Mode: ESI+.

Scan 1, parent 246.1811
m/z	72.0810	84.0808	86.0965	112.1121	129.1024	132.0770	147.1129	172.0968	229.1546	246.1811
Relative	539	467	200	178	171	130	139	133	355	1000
ion	C4H10N+	C5H10N+	C5H12N+	C7H14N+	C6H13N2O+	C4H10N3O2+	C6H15N2O2+ loss of C5H9NO	C8H14NO3+ loss of C3H10N2	C11H21N2O3+ loss of NH3	C11H24N3O3+ (precursor)
Interpretation: C11H24N3O3+; most likely C11H23N3O3 as [M+H]+. No structure assigned. Class: Carboxylic acids and derivatives. Observed at 0.3 min.
Structure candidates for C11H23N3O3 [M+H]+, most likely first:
- 45% N8-succinylspermidine, NCCCNCCCCNC(=O)CCC(=O)O
- 55% not listed

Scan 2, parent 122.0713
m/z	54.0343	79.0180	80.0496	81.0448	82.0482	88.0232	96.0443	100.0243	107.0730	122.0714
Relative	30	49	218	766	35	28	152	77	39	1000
ion	-	-	C5H6N+ loss of CH2N2	C4H5N2+ loss of C2H3N	-	-	-	-	-	C6H8N3+ (precursor)
Interpretation: The ion is C6H8N3+. Observed at 0.3 min.

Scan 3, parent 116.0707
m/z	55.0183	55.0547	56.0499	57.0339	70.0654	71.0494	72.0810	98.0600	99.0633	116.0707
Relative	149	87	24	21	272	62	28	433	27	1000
ion	C3H3O+ loss of C2H7NO	C4H7+ loss of CH3NO2	C3H6N+ loss of C2H4O2	C3H5O+ loss of C2H5NO	C4H8N+ loss of CH2O2	C4H7O+ loss of CH3NO	-	C5H8NO+ loss of H2O	-	C5H10NO2+ (precursor)
Interpretation: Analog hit: 5-aminolevulinic acid | NCC(=O)CCC(=O)O | [M+H]+ | delta -15.9949 | -O. That gives C5H9NO2 ([M+H]+). The formula is firmer than the structure. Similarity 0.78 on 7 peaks. Observed at 0.3 min.

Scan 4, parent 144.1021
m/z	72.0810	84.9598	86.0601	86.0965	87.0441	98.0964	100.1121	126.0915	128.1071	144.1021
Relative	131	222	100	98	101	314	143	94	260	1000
ion	C4H10N+ loss of C3H4O2	-	C4H8NO+ loss of C3H6O	C5H12N+ loss of C2H2O2	C4H7O2+ loss of C3H7N	C6H12N+ loss of CH2O2	C6H14N+ loss of CO2	C7H12NO+ loss of H2O	-	C7H14NO2+ (precursor)
Interpretation: The ion is C7H14NO2+. Observed at 0.3 min.

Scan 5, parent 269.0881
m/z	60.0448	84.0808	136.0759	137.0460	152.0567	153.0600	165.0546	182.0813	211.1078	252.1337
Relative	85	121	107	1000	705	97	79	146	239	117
ion	C2H6NO+	C5H10N+	C8H10NO+	C5H5N4O+	-	-	-	C9H12NO3+ loss of CHN3O2	-	-
Interpretation: C10H13N4O5+; most likely C10H12N4O5 as [M+H]+. No structure assigned. Observed at 0.4 min.
Structure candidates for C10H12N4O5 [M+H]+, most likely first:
- 17% Inosine, O=c1nc[nH]c2c1ncn2C1OC(CO)C(O)C1O
- 4% Allopurinol riboside, OCC1OC(n2ncc3c(O)ncnc32)C(O)C1O
- 79% not listed
